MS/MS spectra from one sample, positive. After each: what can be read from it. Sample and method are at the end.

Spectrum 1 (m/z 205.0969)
strong (>30%): 188.0703 [C11H10NO2+ (NH3 lost)] 146.0598 [C9H8NO+ (C2H5NO lost)] 118.0649 [C8H8N+ (C3H5NO2 lost)]
medium (5-30%): 144.0806 [C10H10N+ (CH3NO2 lost)] 159.0914 [C10H11N2+ tryptophan immonium] 132.0806 [C9H10N+ (C2H3NO2 lost)] 170.0598 [C11H8NO+ (H2O + NH3 lost)]
weak (<5%): 143.0727 142.0650 [C10H8N+ (CH5NO2 lost)] 130.0649 [C9H8N+ indolylmethyl (quinolinium)] 117.0697 [C9H9+ (C2H4N2O2 lost)]
Assignment: Putatively Tryptophan (C11H12N2O2, [M+H]+): NC(Cc1c[nH]c2ccccc12)C(=O)O. Retention time: 1.2 min.

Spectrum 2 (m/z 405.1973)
strong (>30%): 86.0963 [C5H12N+] 84.0807 [C5H10N+] 70.0652 [C4H8N+]
medium (5-30%): 74.0600 [C3H8NO+] 72.0807 [C4H10N+] 84.0443 [C4H6NO+] 60.0446 [C2H6NO+] 235.0921 [C8H15N2O6+] 143.1176 [C7H15N2O+] 129.1023 [C6H13N2O+] 102.0549 [C4H8NO2+] 387.1875 [C16H27N4O7+ (H2O lost)] 110.0713 [C5H8N3+] 120.0805 [C8H10N+] 56.0497 [C3H6N+] 217.0823 [C8H13N2O5+] 171.1128 [C8H15N2O2+] 201.1234 [C9H17N2O3+] 146.0598 [C9H8NO+] 88.0391 [C3H6NO2+] 130.0495 [C5H8NO3+] 116.0702 [C5H10NO2+] 159.0762 [C6H11N2O3+] 189.1230 [C8H17N2O3+]
weak (<5%): 132.1021 [C6H14NO2+] 157.0605 188.0704 219.1330 274.1032 131.0811 87.0550 101.0710 118.0863 141.0652 361.1657 127.0500
Assignment: C16H29N4O8+; most likely C16H28N4O8 as [M+H]+. No structure assigned. Retention time: 1.3 min.

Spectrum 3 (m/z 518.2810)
strong (>30%): 84.0807 [C5H10N+] 518.2809 [C22H40N5O9+ precursor] 129.1021 [C6H13N2O+]
medium (5-30%): 86.0963 [C5H12N+] 84.0443 [C4H6NO+] 70.0652 [C4H8N+] 102.0547 [C4H8NO2+] 240.1338 [C11H18N3O3+] 72.0809 [C4H10N+] 132.1016 [C6H14NO2+]
weak (<5%): 197.1287 [C10H17N2O2+] 56.0497 [C3H6N+] 101.1070 195.1117 74.0599 387.1890
Assignment: Ion formula C22H40N5O9+; adduct and structure open. Likely class: Polypeptides. Retention time: 1.3 min.

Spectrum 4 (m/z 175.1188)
strong (>30%): 70.0651 [C4H8N+] 60.0558 175.1192 [C6H15N4O2+ precursor] 116.0704 [C5H10NO2+ (CH5N3 lost)] 72.0807 [C4H10N+] 84.0807 [C5H10N+ (CH5N3O2 lost)]
medium (5-30%): 112.0755 130.0975 [C5H12N3O+ (CH3NO lost)] 158.0922 [C6H12N3O2+ (NH3 lost)] 130.0863 146.0599 91.0541 86.0963 [C5H12N+ (CH3N3O2 lost)] 129.1019 130.0652 88.0214
weak (<5%): 112.0866 [C5H10N3+ (CH5NO2 lost)] 105.0699 56.9651 130.0318 118.0859 [C5H12NO2+ (CH3N3 lost)] 119.0853 55.0544 133.1012 158.0601 67.0543 113.0595 84.9595 86.0057 132.0444 120.0806 93.0699 157.1080 100.9909 95.0854 87.0439
Assignment: C6H15N4O2+; most likely C6H14N4O2 as [M+H]+. No structure assigned. Likely class: Carboxylic acids and derivatives. Retention time: 1.3 min.
Structure candidates for C6H14N4O2 [M+H]+, most likely first: Arginine, NC(N)=NCCCC(N)C(=O)O (0.43); other (0.57)

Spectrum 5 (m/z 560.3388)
strong (>30%): 84.0807 [C5H10N+] 129.1021 [C6H13N2O+] 560.3403 [C24H46N7O8+ precursor]
medium (5-30%): 84.0443 [C4H6NO+] 86.0964 [C5H12N+] 70.0652 [C4H8N+] 101.0709 [C4H9N2O+] 239.1500 [C11H19N4O2+] 56.0497 [C3H6N+] 205.0972 [C11H13N2O2+] 72.0808 [C4H10N+] 83.0601 [C4H7N2+] 240.1338 [C11H18N3O3+] 257.1602 [C11H21N4O3+]
weak (<5%): 145.0966 [C6H13N2O2+] 129.0661 74.0600 132.1010 140.0709 222.1231
Assignment: Ion formula C24H46N7O8+; adduct and structure open. Retention time: 1.3 min.

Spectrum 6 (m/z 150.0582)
strong (>30%): 56.0497 [C3H6N+ (C2H6O2S lost)] 104.0527 [C4H10NS+ (CH2O2 lost)] 61.0108 [C2H5S+ (C3H7NO2 lost)] 133.0316 [C5H9O2S+ (NH3 lost)]
medium (5-30%): 102.0549 [C4H8NO2+ (CH4S lost)] 87.0262 [C4H7S+ (CH5NO2 lost)] 150.0573 [C5H12NO2S+ precursor] 105.0698 74.0600 [C3H8NO+ (C2H4OS lost)] 74.0236 [C2H4NO2+ (C3H8S lost)]
weak (<5%): 122.0191 84.0443 [C4H6NO+ (CH6OS lost)] 85.0282 [C4H5O2+ (CH7NS lost)] 132.0037
Assignment: [M+H]+ of Methionine (C5H11NO2S); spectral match. CSCCC(N)C(=O)O. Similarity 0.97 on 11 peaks. Retention time: 1.3 min.

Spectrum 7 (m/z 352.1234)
strong (>30%): 84.0807 [C5H10N+] 274.0918 [C11H16NO7+ (C2H6O3 lost)] 120.0806 [C8H10N+] 70.0652 [C4H8N+] 129.1022 84.0443 [C4H6NO+] 86.0963 [C5H12N+] 72.0808 [C4H10N+] 121.0283 [C7H5O2+] 136.0758 [C8H10NO+] 110.0713
medium (5-30%): 102.0549 [C4H8NO2+] 60.0446 [C2H6NO+] 167.0337 [C8H7O4+] 197.0444 130.0497 [C5H8NO3+] 87.0551 334.1151 179.0337 [C9H7O4+] 148.0605 [C5H10NO4+] 177.1021 74.0601 [C3H8NO+] 151.0389 [C8H7O3+] 335.1579 56.0497 [C3H6N+] 123.0438 [C7H7O2+] 110.0598 [C6H8NO+] 116.0704 [C5H10NO2+] 150.0547 [C8H8NO2+] 196.0603 88.0393 [C3H6NO2+] 122.0598 [C7H8NO+] 124.0392 [C6H6NO2+] 70.0287 [C3H4NO+] 130.0861 [C6H12NO2+] 68.0495 [C4H6N+]
Assignment: C13H22NO10+; most likely C13H21NO10 as [M+H]+. No structure assigned. Retention time: 1.3 min.
Structure candidates for C13H21NO10 [M+H]+, most likely first: N-Acetyl-9-O-acetylneuraminic acid, CC(=O)NC1C(O)CC(O)(C(=O)O)OC1C(O)C(O)COC(C)=O (0.25); CC(=O)NC1C(OC(C)=O)CC(O)(C(=O)O)OC1C(O)C(O)CO (0.11); 7-O-Acetyl-N-acetylneuraminic acid, CC(=O)NC1C(O)CC(O)(C(=O)O)OC1C(OC(C)=O)C(O)CO (0.11); CC(=O)NC1C(O)CC(O)(C(=O)O)OC1C(O)C(CO)OC(C)=O (0.04); CC(=O)NC(C(O)CC(=O)C(=O)O)C(O)C(O)C(O)COC(C)=O (0.04); other (0.45)

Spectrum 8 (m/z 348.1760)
strong (>30%): 86.0963 [C5H12N+] 217.0817 [C8H13N2O5+] 70.0651 [C4H8N+] 60.0446 [C2H6NO+] 84.0443 [C4H6NO+] 189.0869 [C7H13N2O4+]
medium (5-30%): 72.0808 [C4H10N+] 126.0548 [C6H8NO2+] 74.0599 [C3H8NO+] 132.1018 [C6H14NO2+] 219.1336 [C9H19N2O4+] 102.0549 [C4H8NO2+] 201.1232 [C9H17N2O3+] 84.0807 [C5H10N+] 62.0602 [C2H8NO+] 171.0762 [C7H11N2O3+] 56.0497 [C3H6N+] 144.0653 [C6H10NO3+] 173.1284 [C8H17N2O2+] 87.0552 [C3H7N2O+] 243.1345 [C11H19N2O4+] 154.0496 [C7H8NO3+] 88.0391 [C3H6NO2+] 110.0710 [C5H8N3+] 129.0657 [C5H9N2O2+] 129.1021 [C6H13N2O+] 98.0598 [C5H8NO+] 120.0806 [C8H10N+] 348.1740 [C14H26N3O7+ precursor] 330.1609 130.0499 [C5H8NO3+] 162.0760 [C6H12NO4+] 199.1076 [C9H15N2O3+] 197.1283 [C10H17N2O2+] 87.0996 229.1177 [C10H17N2O4+]
Assignment: C14H26N3O7+; most likely C14H25N3O7 as [M+H]+. No structure assigned. Retention time: 1.3 min.

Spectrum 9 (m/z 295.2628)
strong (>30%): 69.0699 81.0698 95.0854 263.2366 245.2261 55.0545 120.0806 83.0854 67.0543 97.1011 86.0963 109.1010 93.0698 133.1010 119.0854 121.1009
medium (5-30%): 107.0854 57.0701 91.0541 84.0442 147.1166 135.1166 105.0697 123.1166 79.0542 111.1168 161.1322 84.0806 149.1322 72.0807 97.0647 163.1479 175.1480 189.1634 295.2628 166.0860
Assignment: No annotation. Retention time: 1.3 min.

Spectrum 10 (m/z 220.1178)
strong (>30%): 90.0548 [C3H8NO2+] 220.1176 [C9H18NO5+ precursor] 202.1071 [C9H16NO4+ (H2O lost)]
medium (5-30%): 184.0966 [C9H14NO3+ (2 H2O lost)] 124.0756 [C7H10NO+ (C2H8O4 lost)] 116.0340 [C4H6NO3+] 98.0235 [C4H4NO2+] 72.0443 [C3H6NO+] 85.0647 [C5H9O+] 70.0287 [C3H4NO+] 57.0701 [C4H9+] 86.0963 [C5H12N+] 95.0490 [C6H7O+] 103.0752 [C5H11O2+] 142.0861 [C7H12NO2+ (C2H6O3 lost)] 69.0699 [C5H9+] 67.0543 [C5H7+]
weak (<5%): 59.0493 [C3H7O+] 84.0806 72.0807 73.0283 [C3H5O2+] 70.0652 60.0445 174.1123 [C8H16NO3+ (CH2O2 lost)] 166.0862 [C9H12NO2+ (3 H2O lost)] 113.0594 [C6H9O2+] 160.0967 [C7H14NO3+ (C2H4O2 lost)] 100.0392 [C4H6NO2+] 96.0807 [C6H10N+]
Assignment: C9H17NO5, seen as [M+H]+. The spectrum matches pantothenic acid, CC(C)(CO)C(O)C(=O)NCCC(=O)O (MSI level 2). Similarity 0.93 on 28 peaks. Retention time: 1.4 min.

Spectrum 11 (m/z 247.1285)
strong (>30%): 72.0807 [C4H10N+] 86.0963 [C5H12N+] 84.0807 [C5H10N+] 84.0443 [C4H6NO+] 118.0860 [C5H12NO2+]
medium (5-30%): 110.0711 247.1288 [C10H19N2O5+ precursor] 132.1017 [C6H14NO2+] 88.0392 [C3H6NO2+] 201.1231 [C9H17N2O3+ (CH2O2 lost)] 70.0651 [C4H8N+] 93.0697 [C7H9+] 121.1009 [C9H13+] 120.0806 [C8H10N+] 135.1166 95.0853 [C7H11+] 107.0854 [C8H11+] 81.0698 [C6H9+] 79.0541 [C6H7+] 184.0965 [C9H14NO3+ (CH5NO2 lost)] 67.0543 [C5H7+] 55.0545 [C4H7+] 129.1021 [C6H13N2O+] 56.0498 [C3H6N+] 141.1017 [C7H13N2O+] 69.0698 [C5H9+] 149.1322 187.1075 [C8H15N2O3+ (C2H4O2 lost)] 74.0600 [C3H8NO+] 130.0497 [C5H8NO3+] 212.0916 [C10H14NO4+ (H2O + NH3 lost)] 230.1007 229.1191 228.9762 70.0287 [C3H4NO+] 102.0547 [C4H8NO2+]
Assignment: C10H19N2O5+; most likely C10H18N2O5 as [M+H]+. No structure assigned. Retention time: 1.4 min.
Structure candidates for C10H18N2O5 [M+H]+, most likely first: gamma-glutamylvaline, CC(C)C(NC(=O)CCC(N)C(=O)O)C(=O)O (0.25); H-glu-val-oh, CC(C)C(NC(=O)C(N)CCC(=O)O)C(=O)O (0.07); Asp-Ile, CCC(C)C(NC(=O)C(N)CC(=O)O)C(=O)O (0.05); 2-amino-5-[[(1S)-1-carboxybutyl]amino]-5-oxopentanoic acid, CCCC(NC(=O)CCC(N)C(=O)O)C(=O)O (0.04); other (0.59)

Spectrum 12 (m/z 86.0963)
strong (>30%): 86.0963 [C5H12N+ precursor]
medium (5-30%): 69.0699 [C5H9+ (NH3 lost)] 69.0335
weak (<5%): 57.0575 58.0653 [C3H8N+ (C2H4 lost)] 53.0025 56.9650 67.0543 56.0497
Assignment: Ion formula C5H12N+; adduct and structure open. May be an in-source fragment. Retention time: 1.4 min.

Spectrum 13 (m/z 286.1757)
strong (>30%): 70.0651 [C4H8N+] 72.0808 [C4H10N+]
medium (5-30%): 116.0705 [C5H10NO2+] 84.0807 [C5H10N+] 86.0963 [C5H12N+] 141.1022 [C7H13N2O+] 286.1762 [C13H24N3O4+ precursor] 169.0971 [C8H13N2O2+] 143.1177 [C7H15N2O+] 129.1020 [C6H13N2O+] 110.0712 [C5H8N3+]
weak (<5%): 84.0442 [C4H6NO+] 55.0545 [C4H7+] 56.0497 [C3H6N+] 244.1655 171.1125 147.1123 130.0863 240.1332 215.1390 173.0922 127.0865 69.0700 130.0651
Assignment: C13H24N3O4+; most likely C13H23N3O4 as [M+H]+. No structure assigned. Retention time: 1.4 min.
Structure candidates for C13H23N3O4 [M+H]+, most likely first: Ala-Val-Pro, CC(N)C(=O)NC(C(=O)N1CCCC1C(=O)O)C(C)C (0.30); other (0.70)

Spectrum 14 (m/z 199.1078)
strong (>30%): 70.0651 [C4H8N+] 153.1019 [C8H13N2O+ (CH2O2 lost)] 199.1078 [C9H15N2O3+ precursor] 72.0807 [C4H10N+] 69.0699 [C5H9+] 74.0963 [C4H12N+] 55.0545 [C4H7+] 181.0974 [C9H13N2O2+ (H2O lost)] 86.0963 [C5H12N+]
medium (5-30%): 125.0708 [C6H9N2O+ (C3H6O2 lost)] 83.0854 [C6H11+] 93.0698 [C7H9+] 84.0807 [C5H10N+] 81.0698 [C6H9+] 170.9764 149.1324 67.0542 [C5H7+] 107.0853 [C8H11+ (CH4N2O3 lost)] 100.0755 [C5H10NO+ (C4H5NO2 lost)] 97.0648 [C6H9O+] 116.9659 79.0540 [C6H7+] 57.0701 [C4H9+] 95.0853 [C7H11+] 84.0445 [C4H6NO+] 121.1006 97.1012 [C7H13+] 142.9816 82.0650 [C5H8N+] 110.0712 86.0600 [C4H8NO+] 167.1430 135.1167 126.1275 154.9817 71.0492 [C4H7O+]
Assignment: Ion formula C9H15N2O3+; adduct and structure open. Retention time: 1.5 min.
Structure candidates for C9H14N2O3 [M+H]+, most likely first: O=C1NC(CCO)C(=O)N2CCCC12 (0.10); other (0.90)

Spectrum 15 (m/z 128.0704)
strong (>30%): 82.0650 [C5H8N+ (CH2O2 lost)] 128.0705 [C6H10NO2+ precursor]
medium (5-30%): 55.0545 [C4H7+ (C2H3NO2 lost)] 100.0756 [C5H10NO+ (CO lost)] 57.0450 86.0599 [C4H8NO+ (C2H2O lost)]
weak (<5%): 70.0651 110.0600
Assignment: Ion formula C6H10NO2+; adduct and structure open. Retention time: 1.5 min.

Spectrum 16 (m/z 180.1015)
strong (>30%): 136.0756 [C8H10NO+ (C2H4O lost)] 123.0439 [C7H7O2+ (C3H7N lost)] 165.0544 119.0490 [C8H7O+ (C2H7NO lost)]
medium (5-30%): 91.0541 [C7H7+ (C3H7NO2 lost)] 147.0438 95.0490 [C6H7O+ (C4H7NO lost)]
Assignment: Ion formula C10H14NO2+; adduct and structure open. Retention time: 1.5 min.

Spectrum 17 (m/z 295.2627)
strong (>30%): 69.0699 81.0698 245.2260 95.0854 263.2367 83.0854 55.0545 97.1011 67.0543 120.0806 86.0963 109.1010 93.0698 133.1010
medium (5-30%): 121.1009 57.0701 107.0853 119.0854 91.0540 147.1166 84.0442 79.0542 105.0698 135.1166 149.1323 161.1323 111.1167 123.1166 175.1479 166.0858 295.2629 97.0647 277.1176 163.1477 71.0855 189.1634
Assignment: No annotation. Retention time: 1.5 min.

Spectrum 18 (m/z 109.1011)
strong (>30%): 67.0543 [C5H7+ (C3H6 lost)] 81.0334 109.1010 [C8H13+ precursor] 81.0698 [C6H9+ (C2H4 lost)]
medium (5-30%): 53.0389 [C4H5+ (C4H8 lost)] 79.0541 [C6H7+ (C2H6 lost)] 82.0650 90.9029 65.0386 [C5H5+ (C3H8 lost)] 55.0545 [C4H7+ (C4H6 lost)]
weak (<5%): 68.0495
Assignment: Ion formula C8H13+; adduct and structure open. May be an in-source fragment. Retention time: 1.5 min.

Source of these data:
Organism or sample type: Mus musculus
MS platform: Q Exactive
Study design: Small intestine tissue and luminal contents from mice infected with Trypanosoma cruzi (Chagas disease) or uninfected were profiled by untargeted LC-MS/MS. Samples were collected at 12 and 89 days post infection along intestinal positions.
Treatment: uninfected control
Method: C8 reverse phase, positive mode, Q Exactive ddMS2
Material: small intestine tissue
Setting: jejunum
Distance from anus: 35 cm
Time: 89 days post infection
Health: healthy
Study: Mice GIMap Small-Intestine Positive
Repository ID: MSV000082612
